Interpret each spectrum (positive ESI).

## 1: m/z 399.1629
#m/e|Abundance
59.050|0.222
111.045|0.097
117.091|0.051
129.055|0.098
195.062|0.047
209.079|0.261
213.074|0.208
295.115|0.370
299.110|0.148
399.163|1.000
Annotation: Likely formula C17H28O9 ([M+Na]+, ion C17H28NaO9+). Likely class: Carboxylic acids and derivatives. (p = 0.95). RT = 3.1 min.
Ranked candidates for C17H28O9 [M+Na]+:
  COC(=O)CC(C)OC(=O)CC(C)OC(=O)CC(C)OC(=O)CC(C)O (in silico): 16%
  COC(C)CC(=O)OC(C)CC(=O)OC(C)CC(=O)OC(C)CC(=O)O (in silico): 3%
  not listed: 81%
Fragment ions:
  59.050 C3H7O+
  111.045 C6H7O2+
  117.091 C6H13O2+
  129.055 C6H9O3+
  195.062 C8H12NaO4+
  209.079 C9H14NaO4+
  213.074 C8H14NaO5+
  295.115 C13H20NaO6+
  299.110 C12H20NaO7+
  399.163 precursor

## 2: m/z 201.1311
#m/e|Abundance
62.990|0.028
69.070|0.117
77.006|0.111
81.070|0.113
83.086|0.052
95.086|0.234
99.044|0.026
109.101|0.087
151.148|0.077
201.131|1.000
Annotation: The ion is C11H21OS+. (p = 0.99). RT = 3.1 min.
Fragment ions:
  62.990 CH3OS+
  69.070 C5H9+
  77.006 C2H5OS+
  81.070 C6H9+
  83.086 C6H11+
  95.086 C7H11+
  109.101 C8H13+ loss of C3H8OS
  151.148 C11H19+ loss of H2OS
  201.131 precursor

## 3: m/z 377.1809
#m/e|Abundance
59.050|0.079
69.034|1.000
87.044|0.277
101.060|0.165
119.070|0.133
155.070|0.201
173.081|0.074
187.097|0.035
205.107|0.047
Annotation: The ion is C17H29O9+. Likely class: Carboxylic acids and derivatives. (p = 0.98). RT = 3.1 min.
Fragment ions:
  59.050 C3H7O+
  69.034 C4H5O+
  87.044 C4H7O2+
  101.060 C5H9O2+
  119.070 C5H11O3+
  155.070 C8H11O3+
  173.081 C8H13O4+
  205.107 C9H17O5+

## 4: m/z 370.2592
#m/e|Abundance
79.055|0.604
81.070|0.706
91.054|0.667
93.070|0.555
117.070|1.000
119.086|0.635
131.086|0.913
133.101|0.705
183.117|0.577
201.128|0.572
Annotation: The ion is C20H36NO5+. (p = 1.00). RT = 3.1 min.
Fragment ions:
  79.055 C6H7+
  81.070 C6H9+
  91.054 C7H7+
  93.070 C7H9+
  117.070 C9H9+
  119.086 C9H11+
  131.086 C10H11+
  133.101 C10H13+
  183.117 C14H15+
  201.128 C14H17O+

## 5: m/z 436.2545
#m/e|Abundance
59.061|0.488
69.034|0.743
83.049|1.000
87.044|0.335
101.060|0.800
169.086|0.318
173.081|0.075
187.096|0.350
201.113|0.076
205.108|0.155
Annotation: Likely formula C20H34O9 ([M+NH4]+, ion C20H38NO9+). (p = 0.95). RT = 3.1 min.
Fragment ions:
  69.034 C4H5O+
  83.049 C5H7O+
  87.044 C4H7O2+
  101.060 C5H9O2+
  169.086 C9H13O3+
  173.081 C8H13O4+
  187.096 C9H15O4+
  201.113 C10H17O4+
  205.108 C9H17O5+

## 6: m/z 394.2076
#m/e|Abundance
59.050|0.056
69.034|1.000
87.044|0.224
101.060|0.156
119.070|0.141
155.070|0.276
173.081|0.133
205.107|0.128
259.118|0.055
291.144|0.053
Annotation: Likely formula C17H28O9 ([M+NH4]+, ion C17H32NO9+). Likely class: Carboxylic acids and derivatives. (p = 0.97). RT = 3.1 min.
Ranked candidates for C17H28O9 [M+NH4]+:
  COC(=O)CC(C)OC(=O)CC(C)OC(=O)CC(C)OC(=O)CC(C)O (in silico): 18%
  not listed: 82%
Fragment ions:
  59.050 C3H7O+
  69.034 C4H5O+
  87.044 C4H7O2+
  101.060 C5H9O2+
  119.070 C5H11O3+
  155.070 C8H11O3+
  173.081 C8H13O4+
  205.107 C9H17O5+
  259.118 C12H19O6+
  291.144 C13H23O7+

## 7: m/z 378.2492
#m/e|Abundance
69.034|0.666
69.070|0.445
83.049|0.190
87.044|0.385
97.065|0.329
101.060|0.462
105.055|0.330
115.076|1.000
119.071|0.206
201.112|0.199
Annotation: Likely formula C18H32O7 ([M+NH4]+, ion C18H36NO7+). (p = 0.97). RT = 3.1 min.
Fragment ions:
  69.034 C4H5O+
  69.070 C5H9+
  83.049 C5H7O+
  87.044 C4H7O2+
  97.065 C6H9O+
  101.060 C5H9O2+
  105.055 C4H9O3+
  115.076 C6H11O2+
  119.071 C5H11O3+
  201.112 C10H17O4+

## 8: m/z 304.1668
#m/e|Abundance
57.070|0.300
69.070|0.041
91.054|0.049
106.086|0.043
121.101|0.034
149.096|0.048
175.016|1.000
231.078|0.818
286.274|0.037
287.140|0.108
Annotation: Likely formula C14H23O4P ([M+NH4]+, ion C14H27NO4P+). (p = 0.95). RT = 3.1 min.
Ranked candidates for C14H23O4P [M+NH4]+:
  dibutyl phenyl phosphate, CCCCOP(=O)(OCCCC)Oc1ccccc1: 10%
  (2,4-ditert-butylphenyl) dihydrogen phosphate, CC(C)(C)c1ccc(OP(=O)(O)O)c(C(C)(C)C)c1: 9%
  (3,5-ditert-butylphenyl) dihydrogen phosphate, CC(C)(C)c1cc(OP(=O)(O)O)cc(C(C)(C)C)c1: 5%
  not listed: 76%
Fragment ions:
  57.070 C4H9+
  69.070 C5H9+
  91.054 C7H7+
  149.096 C10H13O+
  175.016 C6H8O4P+
  231.078 C10H16O4P+ loss of C4H11N
  287.140 C14H24O4P+ loss of NH3

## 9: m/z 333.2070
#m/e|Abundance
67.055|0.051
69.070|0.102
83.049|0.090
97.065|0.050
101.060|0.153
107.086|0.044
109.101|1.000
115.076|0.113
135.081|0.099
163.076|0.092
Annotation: The ion is C20H29O4+. (p = 1.00). RT = 3.2 min.
Fragment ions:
  67.055 C5H7+
  69.070 C5H9+
  83.049 C5H7O+
  97.065 C6H9O+
  101.060 C5H9O2+
  107.086 C8H11+
  109.101 C8H13+
  115.076 C6H11O2+
  135.081 C9H11O+
  163.076 C10H11O2+

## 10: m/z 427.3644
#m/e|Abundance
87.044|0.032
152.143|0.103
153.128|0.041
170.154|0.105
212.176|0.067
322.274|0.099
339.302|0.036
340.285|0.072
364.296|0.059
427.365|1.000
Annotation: Best ion formula, uncertain: C23H47N4O3+. (p = 0.79). RT = 3.0 min.
Fragment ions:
  87.044 C4H7O2+
  152.143 C10H18N+
  153.128 C10H17O+
  170.154 C10H20NO+
  212.176 C11H22N3O+
  322.274 C20H36NO2+
  339.302 C20H39N2O2+ loss of C3H8N2O
  340.285 C20H38NO3+ loss of C3H9N3
  364.296 C21H38N3O2+ loss of C2H9NO
  427.365 precursor

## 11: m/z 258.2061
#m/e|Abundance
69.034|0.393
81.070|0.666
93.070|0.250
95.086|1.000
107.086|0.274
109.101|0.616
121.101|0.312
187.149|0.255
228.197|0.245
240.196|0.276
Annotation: The ion is C14H28NO3+. (p = 1.00). RT = 2.8 min.
Fragment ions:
  69.034 C4H5O+
  81.070 C6H9+
  93.070 C7H9+
  95.086 C7H11+
  107.086 C8H11+
  109.101 C8H13+
  121.101 C9H13+
  187.149 C14H19+ loss of H9NO3
  228.197 C13H26NO2+ loss of CH2O
  240.196 C14H26NO2+ loss of H2O

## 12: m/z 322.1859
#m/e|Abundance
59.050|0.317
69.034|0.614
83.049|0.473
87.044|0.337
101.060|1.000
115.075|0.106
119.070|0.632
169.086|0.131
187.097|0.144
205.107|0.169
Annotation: Likely formula C14H24O7 ([M+NH4]+, ion C14H28NO7+). Likely class: Carboxylic acids and derivatives. (p = 1.00). RT = 3.0 min.
Ranked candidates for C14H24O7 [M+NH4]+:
  COC(=O)CC(C)OC(=O)CC(C)OC(=O)CC(C)OC: 14%
  CCC(CC(=O)OC(C)CC(=O)OC)OC(=O)CC(C)O (in silico): 3%
  not listed: 83%
Fragment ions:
  59.050 C3H7O+
  69.034 C4H5O+
  83.049 C5H7O+
  87.044 C4H7O2+
  101.060 C5H9O2+
  115.075 C6H11O2+
  119.070 C5H11O3+
  169.086 C9H13O3+
  187.097 C9H15O4+
  205.107 C9H17O5+

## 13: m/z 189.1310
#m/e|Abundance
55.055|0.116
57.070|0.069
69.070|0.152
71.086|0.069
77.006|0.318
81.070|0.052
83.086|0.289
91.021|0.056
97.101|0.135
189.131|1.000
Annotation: Likely formula C10H20OS ([M+H]+, ion C10H21OS+). (p = 0.91). RT = 3.0 min.
Fragment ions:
  55.055 C4H7+
  57.070 C4H9+
  69.070 C5H9+
  71.086 C5H11+
  77.006 C2H5OS+
  81.070 C6H9+
  83.086 C6H11+
  91.021 C3H7OS+ loss of C7H14
  97.101 C7H13+ loss of C3H8OS
  189.131 precursor

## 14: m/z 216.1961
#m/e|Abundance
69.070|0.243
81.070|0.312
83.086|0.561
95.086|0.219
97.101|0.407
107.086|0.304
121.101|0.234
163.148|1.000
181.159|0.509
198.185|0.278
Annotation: The ion is C12H26NO2+. Likely class: Fatty Acyls. (p = 1.00). RT = 2.9 min.
Fragment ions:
  69.070 C5H9+
  81.070 C6H9+
  83.086 C6H11+
  95.086 C7H11+
  97.101 C7H13+
  107.086 C8H11+
  121.101 C9H13+ loss of C3H13NO2
  163.148 C12H19+ loss of 2 H2O + NH3
  181.159 C12H21O+ loss of H2O + NH3
  198.185 C12H24NO+ loss of H2O

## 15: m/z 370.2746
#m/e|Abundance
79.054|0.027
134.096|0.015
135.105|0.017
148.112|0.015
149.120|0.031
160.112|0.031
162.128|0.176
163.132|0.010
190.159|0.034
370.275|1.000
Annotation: The ion is C24H36NO2+. (p = 0.95). RT = 2.8 min.
Fragment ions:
  79.054 C6H7+
  134.096 C9H12N+
  148.112 C10H14N+
  149.120 C10H15N+•
  160.112 C11H14N+
  162.128 C11H16N+
  190.159 C13H20N+
  370.275 precursor

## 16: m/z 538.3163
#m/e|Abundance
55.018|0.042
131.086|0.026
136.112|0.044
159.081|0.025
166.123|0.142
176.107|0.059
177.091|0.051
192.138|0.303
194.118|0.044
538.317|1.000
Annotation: Precursor ion composition C32H44NO6+; no structure assigned. RT = 3.0 min.
Fragment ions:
  55.018 C3H3O+
  131.086 C10H11+
  136.112 C9H14N+
  159.081 C11H11O+
  166.123 C10H16NO+
  176.107 C11H14NO+
  177.091 C11H13O2+
  192.138 C12H18NO+
  194.118 C11H16NO2+
  538.317 precursor

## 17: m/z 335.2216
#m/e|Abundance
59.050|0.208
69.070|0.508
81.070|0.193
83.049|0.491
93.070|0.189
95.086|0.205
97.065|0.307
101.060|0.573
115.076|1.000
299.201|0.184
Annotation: The ion is C20H31O4+. (p = 0.99). RT = 3.1 min.
Fragment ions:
  59.050 C3H7O+
  69.070 C5H9+
  81.070 C6H9+
  83.049 C5H7O+
  93.070 C7H9+
  95.086 C7H11+
  97.065 C6H9O+
  101.060 C5H9O2+
  115.076 C6H11O2+
  299.201 C20H27O2+ loss of 2 H2O

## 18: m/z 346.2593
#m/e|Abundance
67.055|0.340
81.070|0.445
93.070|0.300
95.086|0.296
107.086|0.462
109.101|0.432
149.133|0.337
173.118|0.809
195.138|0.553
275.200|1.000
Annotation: Likely formula C18H32O5 ([M+NH4]+, ion C18H36NO5+). Likely class: Fatty Acyls. (p = 0.99). RT = 2.9 min.
Fragment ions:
  67.055 C5H7+
  81.070 C6H9+
  93.070 C7H9+
  95.086 C7H11+
  107.086 C8H11+
  109.101 C8H13+
  149.133 C11H17+
  173.118 C9H17O3+
  275.200 C18H27O2+ loss of H9NO3

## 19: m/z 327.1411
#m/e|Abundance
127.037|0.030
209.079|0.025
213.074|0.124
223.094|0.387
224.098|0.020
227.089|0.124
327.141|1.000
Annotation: Likely formula C14H24O7 ([M+Na]+, ion C14H24NaO7+). (p = 0.97). RT = 2.9 min.
Ranked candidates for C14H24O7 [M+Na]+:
  CCOC(=O)CC(C)OC(=O)CC(C)OC(=O)CC(C)O: 23%
  6-[4-(4-hydroxybutanoyloxy)butanoyloxy]hexanoic acid, O=C(O)CCCCCOC(=O)CCCOC(=O)CCCO: 3%
  not listed: 74%
Fragment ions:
  127.037 C4H8NaO3+
  209.079 C9H14NaO4+
  213.074 C8H14NaO5+
  223.094 C10H16NaO4+
  227.089 C9H16NaO5+
  327.141 precursor

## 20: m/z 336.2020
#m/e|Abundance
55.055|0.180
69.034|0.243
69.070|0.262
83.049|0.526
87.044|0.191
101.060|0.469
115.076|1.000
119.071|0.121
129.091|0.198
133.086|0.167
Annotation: Likely formula C15H26O7 ([M+NH4]+, ion C15H30NO7+). (p = 0.97). RT = 3.2 min.
Fragment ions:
  55.055 C4H7+
  69.034 C4H5O+
  69.070 C5H9+
  83.049 C5H7O+
  87.044 C4H7O2+
  101.060 C5H9O2+
  115.076 C6H11O2+
  119.071 C5H11O3+
  129.091 C7H13O2+
  133.086 C6H13O3+

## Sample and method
Source given for the study: environmental samples
MS platform: Q Exactive
Preparation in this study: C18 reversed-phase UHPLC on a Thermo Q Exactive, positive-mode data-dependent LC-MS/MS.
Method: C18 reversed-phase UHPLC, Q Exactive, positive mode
Dataset: EMP 500 Metabolomics
